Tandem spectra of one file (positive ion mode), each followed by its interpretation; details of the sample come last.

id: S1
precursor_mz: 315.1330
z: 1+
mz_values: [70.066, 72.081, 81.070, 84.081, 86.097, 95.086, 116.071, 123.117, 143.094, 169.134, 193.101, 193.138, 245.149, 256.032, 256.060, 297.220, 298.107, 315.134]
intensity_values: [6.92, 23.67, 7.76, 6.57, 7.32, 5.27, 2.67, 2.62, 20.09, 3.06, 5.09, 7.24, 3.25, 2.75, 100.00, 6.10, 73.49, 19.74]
Best ion formula, uncertain: C17H19N2O4+. Retention 8.4 min.
Peaks: 70.066: C4H8N+; 72.081: C4H10N+; 81.070: C6H9+; 84.081: C5H10N+; 86.097: C5H12N+; 95.086: C7H11+; 193.101: C15H13+; 256.060: C14H10NO4+; 298.107: C17H16NO4+; 315.134: precursor

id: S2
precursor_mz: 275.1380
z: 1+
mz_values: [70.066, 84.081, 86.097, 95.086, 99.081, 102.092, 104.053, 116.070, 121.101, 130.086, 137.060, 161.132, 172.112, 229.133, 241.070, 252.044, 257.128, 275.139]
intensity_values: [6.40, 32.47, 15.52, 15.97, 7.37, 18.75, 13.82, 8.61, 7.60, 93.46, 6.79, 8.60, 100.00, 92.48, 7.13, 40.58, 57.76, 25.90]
C15H19N2O3+; most likely C15H18N2O3 as [M+H]+. No structure assigned. Retention 8.4 min.
Peaks: 70.066: C4H8N+; 84.081: C5H10N+; 86.097: C5H12N+; 95.086: C7H11+; 99.081: C6H11O+; 102.092: C5H12NO+; 116.070: C5H10NO2+; 121.101: C9H13+; 130.086: C6H12NO2+; 137.060: C8H9O2+; 161.132: C12H17+; 172.112: C12H14N+; 229.133: C14H17N2O+; 257.128: C15H17N2O2+; 275.139: precursor
Ranked candidates for C15H18N2O3 [M+H]+: CC(C)C(NCC(=O)c1c[nH]c2ccccc12)C(=O)O (in silico) 0.12; something else 0.88

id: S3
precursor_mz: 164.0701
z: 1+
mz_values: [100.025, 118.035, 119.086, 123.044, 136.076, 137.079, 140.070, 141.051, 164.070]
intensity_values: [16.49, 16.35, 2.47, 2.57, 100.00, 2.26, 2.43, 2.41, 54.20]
Composition C9H10NO2+; not identified further. Retention 8.4 min.
Peaks: 136.076: C8H10NO+; 164.070: precursor

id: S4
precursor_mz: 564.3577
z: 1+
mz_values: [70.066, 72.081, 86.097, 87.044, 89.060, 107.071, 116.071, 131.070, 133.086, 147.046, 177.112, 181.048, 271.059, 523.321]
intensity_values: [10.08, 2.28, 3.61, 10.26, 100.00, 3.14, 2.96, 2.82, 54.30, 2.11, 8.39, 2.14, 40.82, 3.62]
C24H50O13, seen as [M+NH4]+; assigned to dodecaethylene glycol, OCCOCCOCCOCCOCCOCCOCCOCCOCCOCCOCCOCCO. Class: Organooxygen compounds. Retention 8.4 min.
Peaks: 87.044: C4H7O2+; 89.060: C4H9O2+; 133.086: C6H13O3+; 177.112: C8H17O4+
Ranked candidates for C24H50O13 [M+NH4]+: dodecaethylene glycol, OCCOCCOCCOCCOCCOCCOCCOCCOCCOCCOCCOCCO 0.93; something else 0.07

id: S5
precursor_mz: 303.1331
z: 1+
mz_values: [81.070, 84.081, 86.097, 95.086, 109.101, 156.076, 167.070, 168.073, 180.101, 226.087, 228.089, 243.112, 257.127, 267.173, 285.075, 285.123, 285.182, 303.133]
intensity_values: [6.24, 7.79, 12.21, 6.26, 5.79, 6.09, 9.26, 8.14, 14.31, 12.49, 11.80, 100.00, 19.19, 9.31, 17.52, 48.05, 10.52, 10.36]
Composition C16H19N2O4+; not identified further. Retention 8.4 min.
Peaks: 81.070: C6H9+; 84.081: C5H10N+; 86.097: C5H12N+; 95.086: C7H11+; 109.101: C8H13+; 167.070: C9H11O3+; 180.101: C10H14NO2+; 226.087: C14H12NO2+; 228.089: C13H12N2O2+•; 243.112: C14H15N2O2+; 257.127: C15H17N2O2+; 285.123: C16H17N2O3+; 303.133: precursor

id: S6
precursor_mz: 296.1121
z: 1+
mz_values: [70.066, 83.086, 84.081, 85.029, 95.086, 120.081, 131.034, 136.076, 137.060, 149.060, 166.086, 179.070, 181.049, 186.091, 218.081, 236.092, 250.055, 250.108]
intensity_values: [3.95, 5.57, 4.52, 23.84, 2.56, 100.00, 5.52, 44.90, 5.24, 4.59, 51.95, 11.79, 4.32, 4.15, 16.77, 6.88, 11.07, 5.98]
C14H18NO6+; most likely C14H17NO6 as [M+H]+. No structure assigned. Class: Carboxylic acids and derivatives. Retention 8.3 min.
Peaks: 83.086: C6H11+; 84.081: C5H10N+; 85.029: C4H5O2+; 120.081: C8H10N+; 131.034: C5H7O4+; 136.076: C8H10NO+; 137.060: C8H9O2+; 149.060: C9H9O2+; 166.086: C9H12NO2+; 179.070: C10H11O3+; 181.049: C9H9O4+; 186.091: C12H12NO+; 218.081: C12H12NO3+; 236.092: C12H14NO4+; 250.108: C13H16NO4+
Ranked candidates for C14H17NO6 [M+H]+: O=C(CCC(O)C(=O)O)NC(Cc1ccccc1)C(=O)O (in silico) 0.20; 2-[[(1R)-1-carboxy-2-phenylethyl]amino]pentanedioic acid, O=C(O)CCC(NC(Cc1ccccc1)C(=O)O)C(=O)O 0.03; something else 0.77

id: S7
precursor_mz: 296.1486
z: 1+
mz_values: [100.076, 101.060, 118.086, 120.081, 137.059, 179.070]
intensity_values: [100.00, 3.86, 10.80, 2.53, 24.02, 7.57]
Composition C15H22NO5+; not identified further. Class: Phenols. Retention 8.4 min.
Peaks: 100.076: C5H10NO+; 118.086: C5H12NO2+; 137.059: C8H9O2+; 179.070: C10H11O3+

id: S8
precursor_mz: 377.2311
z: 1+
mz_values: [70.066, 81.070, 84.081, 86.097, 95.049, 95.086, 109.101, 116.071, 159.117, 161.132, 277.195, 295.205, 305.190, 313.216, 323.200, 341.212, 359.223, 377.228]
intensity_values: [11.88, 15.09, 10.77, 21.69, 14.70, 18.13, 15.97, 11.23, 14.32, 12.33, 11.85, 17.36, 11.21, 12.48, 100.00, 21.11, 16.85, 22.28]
The ion is best explained as C22H33O5+. Retention 8.4 min.
Peaks: 81.070: C6H9+; 95.049: C6H7O+; 95.086: C7H11+; 109.101: C8H13+; 159.117: C12H15+; 161.132: C12H17+; 277.195: C21H25+; 295.205: C21H27O+; 305.190: C22H25O+; 313.216: C21H29O2+; 323.200: C22H27O2+; 341.212: C22H29O3+; 377.228: precursor

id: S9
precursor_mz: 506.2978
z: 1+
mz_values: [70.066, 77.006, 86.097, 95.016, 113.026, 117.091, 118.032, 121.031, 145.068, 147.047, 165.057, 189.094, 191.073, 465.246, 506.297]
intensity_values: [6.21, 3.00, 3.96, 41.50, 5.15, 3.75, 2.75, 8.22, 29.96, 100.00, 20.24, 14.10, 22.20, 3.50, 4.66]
No confident match or formula. Retention 8.5 min.

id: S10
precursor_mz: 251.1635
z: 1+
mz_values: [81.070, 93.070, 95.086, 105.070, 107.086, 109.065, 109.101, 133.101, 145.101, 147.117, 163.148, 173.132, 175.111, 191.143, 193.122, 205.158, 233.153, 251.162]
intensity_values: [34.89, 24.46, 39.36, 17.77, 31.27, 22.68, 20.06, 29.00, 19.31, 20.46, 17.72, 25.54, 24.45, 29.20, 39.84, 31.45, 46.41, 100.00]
Unassigned. Retention 8.4 min.

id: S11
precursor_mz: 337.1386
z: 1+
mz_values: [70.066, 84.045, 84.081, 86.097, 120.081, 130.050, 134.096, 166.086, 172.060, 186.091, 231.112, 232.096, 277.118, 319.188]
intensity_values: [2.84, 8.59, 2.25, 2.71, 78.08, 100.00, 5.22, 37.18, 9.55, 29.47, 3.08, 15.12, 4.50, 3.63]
C16H21N2O6+; most likely C16H20N2O6 as [M+H]+. No structure assigned. Class: Carboxylic acids and derivatives. Retention 8.4 min.
Peaks: 84.045: C4H6NO+; 120.081: C8H10N+; 130.050: C5H8NO3+; 134.096: C9H12N+; 166.086: C9H12NO2+; 172.060: C7H10NO4+; 186.091: C12H12NO+; 232.096: C13H14NO3+; 277.118: C14H17N2O4+
Ranked candidates for C16H20N2O6 [M+H]+: CC(=O)NC(CCC(=O)NC(Cc1ccccc1)C(=O)O)C(=O)O (in silico) 0.19; something else 0.81

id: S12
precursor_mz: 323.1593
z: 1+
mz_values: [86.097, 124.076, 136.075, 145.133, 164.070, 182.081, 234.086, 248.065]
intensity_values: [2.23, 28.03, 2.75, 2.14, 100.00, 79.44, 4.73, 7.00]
Best ion formula, uncertain: C16H23N2O5+. Retention 8.4 min.
Peaks: 124.076: C7H10NO+; 164.070: C9H10NO2+; 182.081: C9H12NO3+

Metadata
Organism: Mus musculus
Treatment: high-fat diet
Project: The effect of Hyperoside in High-fat Fed mus on Metabolism
